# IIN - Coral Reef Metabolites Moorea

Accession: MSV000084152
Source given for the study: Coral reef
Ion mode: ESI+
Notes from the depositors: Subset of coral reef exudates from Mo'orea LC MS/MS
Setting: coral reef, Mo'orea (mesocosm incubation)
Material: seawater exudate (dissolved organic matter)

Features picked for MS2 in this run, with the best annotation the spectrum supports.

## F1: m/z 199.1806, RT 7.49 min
83.0857 (106, C6H11+), 100.0758 (767, C5H10NO+), 117.1025 (59, C5H13N2O+), 121.1013 (38, C9H13+), 199.1807 (999, precursor)
Call: Likely formula C11H22N2O ([M+H]+, ion C11H23N2O+).

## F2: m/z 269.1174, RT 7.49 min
81.0702 (128, C6H9+), 93.0700 (124, C7H9+), 107.0857 (161, C8H11+), 121.1014 (156, C9H13+), 123.0805 (118, C8H11O+), 145.1013 (120, C11H13+), 147.0443 (999, C9H7O2+), 149.0600 (226, C9H9O2+), 149.0964 (133, C10H13O+), 163.1122 (113), 173.0599 (160, C11H9O2+), 177.0914 (148, C11H13O2+), 191.1072 (139), 208.0888 (276, C15H12O+•), 209.1177 (129), 223.1126 (865, C16H15O+), 227.1075 (128, C15H15O2+), 233.1535 (114), 234.1582 (116), 241.1226 (136, C16H17O2+), 251.1632 (113), 269.1136 (186)
Call: The ion is C17H17O3+.

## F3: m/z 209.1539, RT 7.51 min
84.9599 (74), 88.0218 (37), 93.0700 (185, C7H9+), 105.0701 (41, C8H9+), 107.0857 (157, C8H11+), 121.0649 (79, C8H9O+), 121.1013 (162, C9H13+), 131.0855 (40, C10H11+), 135.0805 (53, C9H11O+), 135.1168 (36, C10H15+), 137.0964 (73, C9H13O+), 149.0421 (40), 149.0963 (167, C10H13O+), 149.1327 (196, C11H17+), 163.0577 (74), 163.1118 (37, C11H15O+), 165.0914 (83, C10H13O2+), 177.1278 (45, C12H17O+), 180.1148 (69, C11H16O2+•), 181.1589 (167, C12H21O+), 191.1432 (72, C13H19O+), 209.1539 (999, precursor)
Call: The ion is C13H21O2+.

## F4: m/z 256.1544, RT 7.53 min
105.0336 (451, C7H5O+), 117.0911 (86, C6H13O2+), 163.0755 (999, C10H11O2+)
Call: Likely formula C13H18O4 ([M+NH4]+, ion C13H22NO4+). Class: Benzene and substituted derivatives.
Candidates for C13H18O4 [M+NH4]+, with the chance of each: 1-(2-hydroxypropoxy)propan-2-yl benzoate, CC(O)COCC(C)OC(=O)c1ccccc1, p=0.28; 1-(1-hydroxypropan-2-yloxy)propan-2-yl benzoate, CC(CO)OCC(C)OC(=O)c1ccccc1, p=0.09; 2-(2-hydroxypropoxy)propyl benzoate, CC(O)COC(C)COC(=O)c1ccccc1, p=0.07; 2-(1-hydroxypropan-2-yloxy)propyl benzoate, CC(CO)OC(C)COC(=O)c1ccccc1, p=0.03; not listed, p=0.53

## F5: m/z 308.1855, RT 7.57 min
93.0699 (113, C7H9+), 107.0856 (57, C8H11+), 151.0755 (167, C9H11O2+), 153.0911 (389, C9H13O2+), 171.0806 (86), 199.1482 (69, C15H19+), 217.1590 (128, C15H21O+), 227.1433 (385, C16H19O+), 245.1538 (410, C16H21O2+), 255.1380 (95, C17H19O2+), 273.1486 (999, C17H21O3+), 291.1590 (982, C17H23O4+), 308.1850 (129, precursor)
Call: Likely formula C17H22O4 ([M+NH4]+, ion C17H26NO4+).

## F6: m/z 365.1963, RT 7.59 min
95.0855 (166, C7H11+), 105.0700 (229, C8H9+), 109.0651 (170, C7H9O+), 119.0859 (223, C9H11+), 121.1010 (211, C9H13+), 133.1012 (203, C10H13+), 135.0807 (173, C9H11O+), 145.1010 (176, C11H13+), 157.1010 (177, C12H13+), 159.1171 (198, C12H15+), 171.1172 (272, C13H15+), 173.0959 (165, C12H13O+), 185.1324 (234, C14H17+), 199.1115 (205, C14H15O+), 213.1264 (184), 269.1541 (182, C18H21O2+), 283.1696 (177, C19H23O2+), 287.1645 (251, C18H23O3+), 301.1797 (231, C19H25O3+), 329.1749 (298, C20H25O4+), 347.1859 (406, C20H27O5+), 365.1949 (999, precursor)
Call: Likely formula C20H28O6 ([M+H]+, ion C20H29O6+).

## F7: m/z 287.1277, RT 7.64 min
105.0702 (63, C8H9+), 119.0860 (62, C9H11+), 145.1012 (60, C11H13+), 147.0443 (738, C9H7O2+), 149.0602 (174, C9H9O2+), 157.1017 (67, C12H13+), 159.1172 (64, C12H15+), 171.1168 (66, C13H15+), 173.0602 (97, C11H9O2+), 175.0158 (958), 195.1173 (89, C15H15+), 197.1329 (122, C15H17+), 199.1127 (54, C14H15O+), 208.0887 (128, C15H12O+•), 213.1277 (59, C15H17O+), 223.1123 (999, C16H15O+), 227.1431 (65), 231.0785 (247), 241.1228 (377, C16H17O2+), 269.1179 (302, C17H17O3+), 269.1536 (88), 287.1276 (319, precursor)
Call: The ion is C17H19O4+.

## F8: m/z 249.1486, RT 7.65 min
83.0858 (84, C6H11+), 95.0493 (999, C6H7O+), 105.0703 (64, C8H9+), 107.0857 (89, C8H11+), 111.0806 (120, C7H11O+), 119.0859 (76, C9H11+), 133.1016 (70, C10H13+), 137.0965 (60, C9H13O+), 145.1019 (68, C11H13+), 147.1173 (62, C11H15+), 153.0909 (85, C9H13O2+), 161.0963 (68, C11H13O+), 175.0765 (55, C11H11O2+), 175.1120 (59, C12H15O+), 189.0909 (56, C12H13O2+), 189.1276 (111, C13H17O+), 191.1067 (82, C12H15O2+), 203.1438 (82, C14H19O+), 207.1386 (107, C13H19O2+), 231.1382 (126, C15H19O2+), 232.0763 (94), 249.1481 (771, precursor)
Call: The ion is C15H21O3+.

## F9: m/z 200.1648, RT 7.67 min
79.0546 (71, C6H7+), 81.0702 (942, C6H9+), 83.0858 (68, C6H11+), 85.0650 (499, C5H9O+), 91.0545 (109, C7H7+), 93.0700 (55, C7H9+), 95.0857 (999, C7H11+), 97.0651 (112, C6H9O+), 99.0807 (88, C6H11O+), 105.0701 (139, C8H9+), 107.0856 (67, C8H11+), 119.0857 (142, C9H11+), 121.1014 (142, C9H13+), 123.1170 (174, C9H15+), 128.9510 (53), 137.1328 (85, C10H17+), 147.1171 (565, C11H15+), 165.1277 (426, C11H17O+), 183.1384 (194, C11H19O2+), 200.1650 (88, precursor)
Call: The ion is C11H22NO2+.

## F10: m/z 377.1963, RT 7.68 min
81.0701 (153, C6H9+), 93.0702 (156, C7H9+), 95.0494 (157, C6H7O+), 95.0858 (164, C7H11+), 105.0699 (168, C8H9+), 107.0860 (173, C8H11+), 109.0649 (190, C7H9O+), 133.1017 (181, C10H13+), 135.0807 (155, C9H11O+), 145.1018 (158, C11H13+), 157.1024 (172), 171.1177 (180, C13H15+), 239.1434 (146, C17H19O+), 257.1547 (182, C17H21O2+), 267.1745 (151, C19H23O+), 285.1491 (154, C18H21O3+), 299.1640 (266, C19H23O3+), 313.1794 (175, C20H25O3+), 341.1751 (240, C21H25O4+), 359.1478 (154), 359.1861 (393, C21H27O5+), 377.1950 (999, precursor)
Call: The ion is C21H29O6+. Class: Prenol lipids.

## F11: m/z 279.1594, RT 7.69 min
81.0701 (252, C6H9+), 95.0858 (277, C7H11+), 107.0858 (315, C8H11+), 109.0649 (287, C7H9O+), 119.0858 (260, C9H11+), 121.1015 (275, C9H13+), 123.0807 (265, C8H11O+), 133.1014 (264, C10H13+), 135.0807 (264, C9H11O+), 145.1016 (389, C11H13+), 149.0235 (416, C8H5O3+), 159.1173 (378, C12H15+), 173.0967 (259, C12H13O+), 173.1329 (370, C13H17+), 201.1273 (332, C14H17O+), 215.1433 (319, C15H19O+), 219.1024 (258, C13H15O3+), 219.1383 (377, C14H19O2+), 233.1541 (375, C15H21O2+), 243.1381 (267, C16H19O2+), 261.1479 (968, C16H21O3+), 279.1588 (999, precursor)
Call: Likely formula C16H22O4 ([M+H]+, ion C16H23O4+).

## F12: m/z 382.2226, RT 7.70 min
93.0701 (205, C7H9+), 95.0858 (223, C7H11+), 107.0856 (215, C8H11+), 111.0440 (232, C6H7O2+), 227.1430 (207), 269.1537 (329, C18H21O2+), 273.1481 (206, C17H21O3+), 273.1852 (242, C18H25O2+), 283.1695 (262, C19H23O2+), 287.1281 (202, C17H19O4+), 287.1640 (318, C18H23O3+), 301.1436 (205, C18H21O4+), 301.1794 (548, C19H25O3+), 315.1593 (345, C19H23O4+), 319.1537 (375, C18H23O5+), 319.1902 (370, C19H27O4+), 329.1746 (519, C20H25O4+), 333.1703 (366, C19H25O5+), 347.1486 (299), 347.1856 (999, C20H27O5+), 365.1589 (344), 365.1963 (852, C20H29O6+)
Call: Likely formula C20H28O6 ([M+NH4]+, ion C20H32NO6+).

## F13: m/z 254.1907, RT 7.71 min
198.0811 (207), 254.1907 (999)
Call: Unknown.

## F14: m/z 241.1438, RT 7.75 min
81.0701 (44, C6H9+), 93.0700 (45, C7H9+), 95.0493 (67, C6H7O+), 95.0857 (44, C7H11+), 97.0649 (44, C6H9O+), 99.0442 (42, C5H7O2+), 107.0856 (48, C8H11+), 109.0650 (458, C7H9O+), 121.1013 (320, C9H13+), 123.0806 (999, C8H11O+), 127.0755 (172, C7H11O2+), 139.1119 (58, C9H15O+), 141.0912 (141, C8H13O2+), 145.1014 (118, C11H13+), 149.0964 (361, C10H13O+), 151.0755 (75, C9H11O2+), 163.1120 (199, C11H15O+), 173.0964 (92, C12H13O+), 183.1019 (790, C10H15O3+), 191.1069 (161, C12H15O2+), 223.1329 (46, C13H19O3+)
Call: The ion is C13H21O4+.

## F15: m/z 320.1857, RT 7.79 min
88.0218 (57), 91.0544 (157, C7H7+), 93.0700 (194, C7H9+), 95.0858 (65, C7H11+), 99.0443 (291, C5H7O2+), 101.0597 (137, C5H9O2+), 105.0701 (67, C8H9+), 107.0859 (61, C8H11+), 111.0441 (61, C6H7O2+), 121.1016 (56, C9H13+), 129.0552 (65, C6H9O3+), 151.0755 (339, C9H11O2+), 157.1015 (55, C12H13+), 197.1332 (55, C15H17+), 225.1284 (237, C16H17O+), 243.1391 (436, C16H19O2+), 271.1339 (285, C17H19O3+), 289.1438 (757, C17H21O4+), 302.1795 (54), 302.2480 (56), 303.1599 (150, C18H23O4+), 320.1863 (999, precursor)
Call: The ion is C18H26NO4+.

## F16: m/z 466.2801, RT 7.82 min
84.0438 (92, C4H6NO+), 102.0551 (151, C4H8NO2+), 124.0759 (83, C7H10NO+), 142.0866 (79, C7H12NO2+), 222.1493 (58, C13H20NO2+), 234.1494 (95, C14H20NO2+), 448.2703 (999, C25H38NO6+), 466.2809 (668, precursor)
Call: Likely formula C25H39NO7 ([M+H]+, ion C25H40NO7+).

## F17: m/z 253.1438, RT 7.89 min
81.0702 (77, C6H9+), 85.0650 (199, C5H9O+), 107.0857 (95, C8H11+), 109.0650 (174, C7H9O+), 111.0806 (62, C7H11O+), 113.0599 (168, C6H9O2+), 119.0857 (67, C9H11+), 121.1013 (59, C9H13+), 127.0756 (178, C7H11O2+), 133.1014 (72, C10H13+), 141.0549 (184, C7H9O3+), 151.0757 (132, C9H11O2+), 169.0863 (81, C9H13O3+), 175.1122 (73, C12H15O+), 179.0706 (262, C10H11O3+), 197.0812 (635, C10H13O4+), 207.1384 (999, C13H19O2+), 217.1231 (58, C14H17O2+), 221.1178 (324, C13H17O3+), 235.1333 (135, C14H19O3+), 235.1690 (62), 253.1436 (737, precursor)
Call: Likely formula C14H20O4 ([M+H]+, ion C14H21O4+).

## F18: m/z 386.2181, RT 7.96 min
103.0392 (53, C4H7O3+), 164.1073 (125, C10H14NO+), 206.1544 (727, C13H20NO+), 224.1650 (999, C13H22NO2+), 294.1704 (117, C16H24NO4+)
Call: Likely formula C19H31NO7 ([M+H]+, ion C19H32NO7+).

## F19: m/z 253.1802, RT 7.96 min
85.0650 (265, C5H9O+), 95.0857 (211, C7H11+), 105.0701 (222, C8H9+), 107.0857 (253, C8H11+), 119.0858 (383, C9H11+), 121.1014 (191, C9H13+), 131.0858 (141, C10H11+), 133.1014 (361, C10H13+), 143.0858 (267), 147.1171 (351, C11H15+), 157.1016 (380, C12H13+), 159.1172 (999, C12H15+), 161.0964 (216), 161.1328 (139, C12H17+), 173.1328 (816, C13H17+), 175.1120 (174, C12H15O+), 177.1278 (141, C12H17O+), 187.1484 (170, C14H19+), 199.1484 (570, C15H19+), 217.1591 (452, C15H21O+), 235.1696 (336, C15H23O2+), 253.1787 (394, precursor)
Call: Likely formula C15H24O3 ([M+H]+, ion C15H25O3+).

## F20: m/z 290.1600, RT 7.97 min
81.0702 (89, C6H9+), 83.0494 (999, C5H7O+), 87.0443 (468, C4H7O2+), 93.0699 (56, C7H9+), 101.0599 (196, C5H9O2+), 105.0700 (56, C8H9+), 133.0285 (101, C8H5O2+), 155.0707 (645, C8H11O3+), 169.0863 (619, C9H13O3+), 173.0814 (318, C8H13O4+), 187.0969 (84, C9H15O4+), 195.1383 (81, C12H19O2+), 209.0968 (249), 222.1571 (165), 223.1336 (49), 227.1077 (67), 241.1437 (118), 244.1421 (59), 255.1009 (50), 255.1217 (80), 272.2377 (58), 273.1338 (370, C13H21O6+)
Call: Likely formula C13H20O6 ([M+NH4]+, ion C13H24NO6+).
Candidates for C13H20O6 [M+NH4]+, with the chance of each: CC1CCC(=O)OC(C)CC(=O)OC(C)CC(=O)O1 (in silico), p=0.10; CCC1CC(=O)OC(C)CC(=O)OC(C)CC(=O)O1, p=0.09; not listed, p=0.81

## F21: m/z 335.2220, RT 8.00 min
81.0702 (384, C6H9+), 95.0857 (518, C7H11+), 105.0701 (299, C8H9+), 107.0857 (415, C8H11+), 119.0860 (295, C9H11+), 133.1012 (416, C10H13+), 147.1167 (306, C11H15+), 157.1017 (315, C12H13+), 159.1172 (379, C12H15+), 171.1172 (446, C13H15+), 173.1329 (380, C13H17+), 187.1118 (292, C13H15O+), 205.1224 (292, C13H17O2+), 219.1385 (312, C14H19O2+), 243.1391 (374), 257.1539 (362, C17H21O2+), 299.1645 (320), 299.2007 (510, C20H27O2+), 305.2100 (455), 317.1750 (514), 317.2115 (999, C20H29O3+), 335.2211 (610, precursor)
Call: The ion is C20H31O4+.

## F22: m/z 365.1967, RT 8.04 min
81.0701 (183, C6H9+), 107.0856 (148, C8H11+), 109.0651 (148, C7H9O+), 119.0854 (168, C9H11+), 121.1011 (153, C9H13+), 125.0598 (208, C7H9O2+), 133.1013 (199, C10H13+), 139.0753 (234, C8H11O2+), 147.1168 (292, C11H15+), 159.1173 (183, C12H15+), 161.1329 (167, C12H17+), 171.1171 (194, C13H15+), 217.1225 (175, C14H17O2+), 255.1749 (153, C18H23O+), 273.1849 (442, C18H25O2+), 283.1693 (202, C19H23O2+), 291.1945 (327), 301.1793 (514, C19H25O3+), 319.1898 (324, C19H27O4+), 329.1747 (230, C20H25O4+), 347.1855 (999, C20H27O5+), 365.1951 (432, precursor)
Call: The ion is C20H29O6+.

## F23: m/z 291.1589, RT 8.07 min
93.0700 (183, C7H9+), 95.0854 (122, C7H11+), 105.0698 (108, C8H9+), 107.0856 (157, C8H11+), 109.0649 (112, C7H9O+), 123.0804 (187, C8H11O+), 135.0805 (134, C9H11O+), 143.0857 (143, C11H11+), 145.1015 (129, C11H13+), 151.0755 (428, C9H11O2+), 153.0912 (455, C9H13O2+), 157.1013 (116, C12H13+), 171.1171 (134, C13H15+), 199.1485 (142, C15H19+), 213.1278 (107, C15H17O+), 217.1593 (116, C15H21O+), 227.1438 (192, C16H19O+), 231.1376 (119, C15H19O2+), 245.1537 (426, C16H21O2+), 273.1482 (292, C17H21O3+), 273.1858 (124), 291.1584 (999, precursor)
Call: The ion is C17H23O4+.

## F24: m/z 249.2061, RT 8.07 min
93.0701 (44, C7H9+), 97.1012 (116, C7H13+), 99.0807 (40, C6H11O+), 101.0962 (51, C6H13O+), 107.0856 (73, C8H11+), 115.1118 (999, C7H15O+), 117.0911 (682, C6H13O2+), 119.0856 (43, C9H11+), 122.1090 (67), 161.0963 (47), 171.1168 (44), 173.1538 (597, C10H21O2+), 189.0911 (41), 189.1273 (58), 203.1435 (57), 231.1374 (82), 249.2050 (45, precursor)
Call: Likely formula C13H28O4 ([M+H]+, ion C13H29O4+). Class: Organooxygen compounds.

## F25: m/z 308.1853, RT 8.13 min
93.0700 (75, C7H9+), 107.0857 (63, C8H11+), 123.0806 (42, C8H11O+), 151.0755 (253, C9H11O2+), 153.0911 (483, C9H13O2+), 199.1483 (41, C15H19+), 224.1187 (70), 227.1433 (136, C16H19O+), 245.1537 (628, C16H21O2+), 273.1486 (392, C17H21O3+), 291.1591 (999, C17H23O4+), 308.1871 (64, precursor)
Call: Likely formula C17H22O4 ([M+NH4]+, ion C17H26NO4+).
